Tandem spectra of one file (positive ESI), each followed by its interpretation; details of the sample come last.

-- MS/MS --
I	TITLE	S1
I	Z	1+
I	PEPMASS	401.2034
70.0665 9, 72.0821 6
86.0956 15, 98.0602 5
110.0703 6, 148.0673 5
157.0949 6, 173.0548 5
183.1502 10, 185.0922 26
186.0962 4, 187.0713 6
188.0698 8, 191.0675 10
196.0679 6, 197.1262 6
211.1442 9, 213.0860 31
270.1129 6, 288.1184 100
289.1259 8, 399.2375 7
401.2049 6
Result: Likely formula C17H28N4O7 ([M+H]+, ion C17H29N4O7+). Elutes at 49 s.
Peak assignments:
- 86.0956 C5H12N+
- 98.0602 C5H8NO+
- 183.1502 C10H19N2O+
- 185.0922 C8H13N2O3+
- 187.0713 C7H11N2O4+
- 191.0675 C6H11N2O5+
- 211.1442 C11H19N2O2+ (loss of C6H10N2O5)
- 213.0860 C9H13N2O4+ (loss of C8H16N2O3)
- 270.1129 C16H16NO3+ (loss of CH13N3O4)
- 288.1184 C11H18N3O6+ (loss of C6H11NO)
- 401.2049 C17H29N4O7+ (precursor)

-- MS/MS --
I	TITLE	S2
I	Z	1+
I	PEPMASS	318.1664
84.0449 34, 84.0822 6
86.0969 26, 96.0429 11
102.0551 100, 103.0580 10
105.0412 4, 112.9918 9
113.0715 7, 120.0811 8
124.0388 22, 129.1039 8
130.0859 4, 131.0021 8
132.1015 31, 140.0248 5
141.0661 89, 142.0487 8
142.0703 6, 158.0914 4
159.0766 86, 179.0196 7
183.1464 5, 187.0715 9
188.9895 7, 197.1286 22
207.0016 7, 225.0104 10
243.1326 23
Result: Likely formula C13H23N3O6 ([M+H]+, ion C13H24N3O6+). Likely class: Carboxylic acids and derivatives. Elutes at 47 s.
Peak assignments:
- 84.0449 C4H6NO+
- 86.0969 C5H12N+
- 102.0551 C4H8NO2+
- 113.0715 C5H9N2O+
- 120.0811 C8H10N+ (loss of C5H14N2O6)
- 124.0388 C6H6NO2+ (loss of C7H18N2O4)
- 130.0859 C6H12NO2+ (loss of C7H12N2O4)
- 132.1015 C6H14NO2+ (loss of C7H10N2O4)
- 141.0661 C6H9N2O2+ (loss of C7H15NO4)
- 159.0766 C6H11N2O3+ (loss of C7H13NO3)
- 187.0715 C7H11N2O4+ (loss of C6H13NO2)
- 197.1286 C10H17N2O2+ (loss of C3H7NO4)
Chance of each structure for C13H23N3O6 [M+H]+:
- Gly-Glu-Leu, CC(C)CC(NC(=O)C(CCC(=O)O)NC(=O)CN)C(=O)O (0.12)
- Gly-Glu-Ile, CCC(C)C(NC(=O)C(CCC(=O)O)NC(=O)CN)C(=O)O (0.08)
- none of these (0.80)

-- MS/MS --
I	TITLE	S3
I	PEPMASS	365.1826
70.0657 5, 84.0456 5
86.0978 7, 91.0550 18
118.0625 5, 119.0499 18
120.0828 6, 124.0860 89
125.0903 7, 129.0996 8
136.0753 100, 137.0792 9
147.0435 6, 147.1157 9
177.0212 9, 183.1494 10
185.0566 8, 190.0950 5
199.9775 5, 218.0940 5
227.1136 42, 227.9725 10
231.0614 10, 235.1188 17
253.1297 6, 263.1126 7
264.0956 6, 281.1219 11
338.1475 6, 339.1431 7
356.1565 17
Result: No confident match or formula. Elutes at 119 s.

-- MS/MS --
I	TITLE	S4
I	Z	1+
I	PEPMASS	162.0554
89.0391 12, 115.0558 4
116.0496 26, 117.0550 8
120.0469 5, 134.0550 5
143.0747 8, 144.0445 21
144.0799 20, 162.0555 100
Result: Composition C9H8NO2+; not identified further. Possibly formed in the source. Elutes at 80 s.
Peak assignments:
- 89.0391 C7H5+ (loss of C2H3NO2)
- 116.0496 C8H6N+ (loss of CH2O2)
- 144.0445 C9H6NO+ (loss of H2O)
- 162.0555 C9H8NO2+ (precursor)

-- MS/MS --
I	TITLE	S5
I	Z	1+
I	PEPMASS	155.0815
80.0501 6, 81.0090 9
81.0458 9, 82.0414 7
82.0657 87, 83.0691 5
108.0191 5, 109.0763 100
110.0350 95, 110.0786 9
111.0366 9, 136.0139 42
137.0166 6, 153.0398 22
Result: Likely formula C7H10N2O2 ([M+H]+, ion C7H11N2O2+). Elutes at 18 s.
Peak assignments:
- 80.0501 C5H6N+ (loss of C2H5NO2)
- 81.0090 C3HN2O+ (loss of C4H10O)
- 82.0657 C5H8N+ (loss of C2H3NO2)
- 109.0763 C6H9N2+ (loss of CH2O2)

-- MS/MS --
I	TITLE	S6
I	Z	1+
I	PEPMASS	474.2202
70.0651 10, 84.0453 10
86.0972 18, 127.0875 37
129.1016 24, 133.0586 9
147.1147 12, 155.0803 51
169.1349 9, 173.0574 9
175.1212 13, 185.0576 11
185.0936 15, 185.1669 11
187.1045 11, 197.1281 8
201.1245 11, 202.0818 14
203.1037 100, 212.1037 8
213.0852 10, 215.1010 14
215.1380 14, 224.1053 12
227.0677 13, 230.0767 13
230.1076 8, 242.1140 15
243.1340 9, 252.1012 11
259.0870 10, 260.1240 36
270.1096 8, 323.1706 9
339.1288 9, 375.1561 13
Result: Likely formula C19H31N5O9 ([M+H]+, ion C19H32N5O9+). Likely class: Polypeptides. Elutes at 25 s.
Peak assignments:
- 70.0651 C4H8N+
- 84.0453 C4H6NO+
- 86.0972 C5H12N+
- 127.0875 C6H11N2O+
- 129.1016 C6H13N2O+
- 155.0803 C5H9N5O+•
- 185.0576 C10H7N3O+•
- 197.1281 C10H17N2O2+
- 201.1245 C9H17N2O3+
- 202.0818 C7H12N3O4+
- 203.1037 C8H15N2O4+
- 212.1037 C9H14N3O3+
- 215.1010 C7H13N5O3+•
- 227.0677 C9H11N2O5+
- 230.0767 C8H12N3O5+
- 242.1140 C10H16N3O4+
- 243.1340 C11H19N2O4+
- 259.0870 C17H11N2O+
- 260.1240 C10H18N3O5+
- 270.1096 C11H16N3O5+
- 339.1288 C14H19N4O6+ (loss of C5H13NO3)
- 375.1561 C17H21N5O5+•
Chance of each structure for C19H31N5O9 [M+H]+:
- CC(C)C(N)C(=O)NC(CC(=O)O)C(=O)NCC(=O)N1CCCC1C(=O)NC(CO)C(=O)O (in silico) (0.18)
- none of these (0.82)

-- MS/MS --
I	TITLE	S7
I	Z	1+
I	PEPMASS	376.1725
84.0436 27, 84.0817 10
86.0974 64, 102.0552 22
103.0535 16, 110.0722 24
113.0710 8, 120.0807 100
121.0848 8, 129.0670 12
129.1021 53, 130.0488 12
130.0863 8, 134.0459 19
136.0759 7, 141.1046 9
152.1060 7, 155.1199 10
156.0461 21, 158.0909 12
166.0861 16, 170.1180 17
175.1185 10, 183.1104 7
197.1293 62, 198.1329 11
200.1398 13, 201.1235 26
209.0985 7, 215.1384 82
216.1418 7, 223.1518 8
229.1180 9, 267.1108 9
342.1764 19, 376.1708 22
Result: Likely formula C15H25N3O8 ([M+H]+, ion C15H26N3O8+). Elutes at 28 s.
Peak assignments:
- 84.0436 C4H6NO+
- 84.0817 C5H10N+
- 86.0974 C5H12N+
- 102.0552 C4H8NO2+
- 103.0535 C8H7+
- 110.0722 C5H8N3+
- 113.0710 C5H9N2O+
- 120.0807 C8H10N+
- 129.0670 C5H9N2O2+
- 129.1021 C6H13N2O+
- 130.0863 C6H12NO2+
- 134.0459 C4H8NO4+
- 136.0759 C8H10NO+
- 166.0861 C9H12NO2+
- 170.1180 C9H16NO2+
- 197.1293 C10H17N2O2+ (loss of C5H9NO6)
- 200.1398 C9H18N3O2+ (loss of C6H8O6)
- 201.1235 C9H17N2O3+ (loss of C6H9NO5)
- 215.1384 C10H19N2O3+ (loss of C5H7NO5)
- 229.1180 C10H17N2O4+ (loss of C5H9NO4)
- 376.1708 C15H26N3O8+ (precursor)
Chance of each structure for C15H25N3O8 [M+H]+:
- Glu-Leu-Asp, CC(C)CC(NC(=O)C(N)CCC(=O)O)C(=O)NC(CC(=O)O)C(=O)O (0.11)
- Glu-Ile-Asp, CCC(C)C(NC(=O)C(N)CCC(=O)O)C(=O)NC(CC(=O)O)C(=O)O (0.06)
- none of these (0.83)

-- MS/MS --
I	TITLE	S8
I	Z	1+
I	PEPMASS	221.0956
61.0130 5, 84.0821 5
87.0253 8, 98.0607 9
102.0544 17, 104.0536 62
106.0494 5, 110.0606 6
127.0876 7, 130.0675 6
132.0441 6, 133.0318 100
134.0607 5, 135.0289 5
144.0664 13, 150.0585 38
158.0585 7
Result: Level 3: related to the [M+H]+ ion of Met-C4:0, CCCC(=O)NC(CCSC)C(=O)O, with +N -CH (+0.9952 Da). (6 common, 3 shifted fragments) So [M+H]+ of C8H16N2O3S. The formula is firmer than the structure. Elutes at 23 s.
Peak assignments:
- 102.0544 C4H8NO2+ (loss of C4H9NOS)
- 104.0536 C4H10NS+ (loss of C4H7NO3)
- 106.0494 C3H8NO3+ (loss of C5H9NS)
- 127.0876 C6H11N2O+ (loss of C2H6O2S)
- 133.0318 C5H9O2S+ (loss of C3H8N2O)
- 150.0585 C5H12NO2S+ (loss of C3H5NO)

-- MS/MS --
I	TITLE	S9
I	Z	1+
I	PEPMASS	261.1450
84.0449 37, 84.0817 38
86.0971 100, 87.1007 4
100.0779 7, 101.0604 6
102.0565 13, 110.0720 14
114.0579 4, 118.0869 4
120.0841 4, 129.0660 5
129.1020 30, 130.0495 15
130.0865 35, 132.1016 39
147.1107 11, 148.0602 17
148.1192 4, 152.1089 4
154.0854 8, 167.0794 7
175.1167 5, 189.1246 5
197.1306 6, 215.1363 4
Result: Likely formula C11H20N2O5 ([M+H]+, ion C11H21N2O5+). Likely class: Carboxylic acids and derivatives. Elutes at 21 s.
Peak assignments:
- 84.0449 C4H6NO+ (loss of C7H15NO4)
- 84.0817 C5H10N+ (loss of C6H11NO5)
- 86.0971 C5H12N+ (loss of C6H9NO5)
- 101.0604 C5H9O2+ (loss of C6H12N2O3)
- 118.0869 C5H12NO2+ (loss of C6H9NO3)
- 129.0660 C5H9N2O2+ (loss of C6H12O3)
- 129.1020 C6H13N2O+ (loss of C5H8O4)
- 130.0495 C5H8NO3+ (loss of C6H13NO2)
- 130.0865 C6H12NO2+ (loss of C5H9NO3)
- 132.1016 C6H14NO2+ (loss of C5H7NO3)
- 148.0602 C5H10NO4+ (loss of C6H11NO)
- 189.1246 C8H17N2O3+ (loss of C3H4O2)
Chance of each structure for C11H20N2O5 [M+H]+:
- Leu-Glu, CC(C)CC(N)C(=O)NC(CCC(=O)O)C(=O)O (0.05)
- gamma-Glu-Ile, CCC(C)C(NC(=O)CCC(N)C(=O)O)C(=O)O (0.05)
- gamma-Glutamylleucine, CC(C)CC(NC(=O)CCC(N)C(=O)O)C(=O)O (0.04)
- none of these (0.86)

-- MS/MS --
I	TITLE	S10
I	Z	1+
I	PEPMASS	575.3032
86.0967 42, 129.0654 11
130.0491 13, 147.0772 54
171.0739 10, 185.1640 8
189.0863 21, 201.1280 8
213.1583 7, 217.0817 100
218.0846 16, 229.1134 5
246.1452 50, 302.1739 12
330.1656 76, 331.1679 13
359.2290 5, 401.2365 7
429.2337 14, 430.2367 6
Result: Likely formula C24H42N6O10 ([M+H]+, ion C24H43N6O10+). Likely class: Carboxylic acids and derivatives. Elutes at 102 s.
Peak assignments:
- 86.0967 C5H12N+
- 129.0654 C5H9N2O2+
- 147.0772 C5H11N2O3+
- 201.1280 C14H17O+
- 217.0817 C8H13N2O5+
- 229.1134 C5H17N4O6+
- 246.1452 C10H20N3O4+
- 330.1656 C14H24N3O6+
- 359.2290 C16H31N4O5+
- 429.2337 C19H33N4O7+ (loss of C5H10N2O3)

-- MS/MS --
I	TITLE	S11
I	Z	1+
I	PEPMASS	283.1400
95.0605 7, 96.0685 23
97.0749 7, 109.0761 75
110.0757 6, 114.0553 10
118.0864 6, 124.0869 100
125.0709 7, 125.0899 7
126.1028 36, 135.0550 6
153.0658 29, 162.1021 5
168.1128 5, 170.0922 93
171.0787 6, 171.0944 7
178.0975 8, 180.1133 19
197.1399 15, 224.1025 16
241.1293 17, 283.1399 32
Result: Likely formula C12H18N4O4 ([M+H]+, ion C12H19N4O4+). Likely class: Peptidomimetics. Elutes at 15 s.
Peak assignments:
- 95.0605 C5H7N2+ (loss of C7H12N2O4)
- 109.0761 C6H9N2+ (loss of C6H10N2O4)
- 114.0553 C5H8NO2+ (loss of C7H11N3O2)
- 118.0864 C5H12NO2+ (loss of C7H7N3O2)
- 124.0869 C6H10N3+ (loss of C6H9NO4)
- 125.0709 C6H9N2O+ (loss of C6H10N2O3)
- 126.1028 C6H12N3+ (loss of C6H7NO4)
- 135.0550 C7H7N2O+ (loss of C5H12N2O3)
- 153.0658 C7H9N2O2+ (loss of C5H10N2O2)
- 162.1021 C9H12N3+ (loss of C3H7NO4)
- 168.1128 C8H14N3O+ (loss of C4H5NO3)
- 170.0922 C7H12N3O2+ (loss of C5H7NO2)
- 178.0975 C9H12N3O+ (loss of C3H7NO3)
- 180.1133 C9H14N3O+ (loss of C3H5NO3)
- 197.1399 C9H17N4O+ (loss of C3H2O3)
- 224.1025 C10H14N3O3+ (loss of C2H5NO)
- 241.1293 C10H17N4O3+ (loss of C2H2O)
- 283.1399 C12H19N4O4+ (precursor)
Chance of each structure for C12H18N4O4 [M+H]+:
- CC(=O)NCCC(=O)NC(Cc1cncn1C)C(=O)O (in silico) (0.23)
- none of these (0.77)

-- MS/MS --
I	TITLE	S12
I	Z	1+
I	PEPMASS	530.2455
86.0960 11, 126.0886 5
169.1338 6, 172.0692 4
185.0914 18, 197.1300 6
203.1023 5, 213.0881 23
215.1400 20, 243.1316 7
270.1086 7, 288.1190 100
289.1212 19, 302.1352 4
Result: Likely formula C22H35N5O10 ([M+H]+, ion C22H36N5O10+). Likely class: Polypeptides. Elutes at 83 s.
Peak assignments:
- 86.0960 C5H12N+
- 169.1338 C9H17N2O+
- 203.1023 C8H15N2O4+
- 213.0881 C9H13N2O4+
- 215.1400 C10H19N2O3+
- 243.1316 C6H19N4O6+
- 270.1086 C11H16N3O5+
- 288.1190 C11H18N3O6+
- 302.1352 C12H20N3O6+
Chance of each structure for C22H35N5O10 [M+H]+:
- CCC(C)C(NC(=O)C(N)CCC(=O)O)C(=O)N1CCCC1C(=O)NC(CC(=O)O)C(=O)NCC(=O)O (in silico) (0.09)
- CC(C)CC(NC(=O)C(N)CCC(=O)O)C(=O)N1CCCC1C(=O)NC(CC(=O)O)C(=O)NCC(=O)O (in silico) (0.06)
- none of these (0.85)

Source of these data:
Source given for the study: food metagenome
Instrument: maXis
Preparation in this study: Ethanol extraction (FoodOmics protocol); C18 reversed-phase UHPLC; Bruker maXis Impact qTOF, positive polarity, MS and MS/MS.
Run details: extract: ethanol; material: turkey; method: C18 reversed-phase UHPLC, maXis Impact, positive mode
Dataset: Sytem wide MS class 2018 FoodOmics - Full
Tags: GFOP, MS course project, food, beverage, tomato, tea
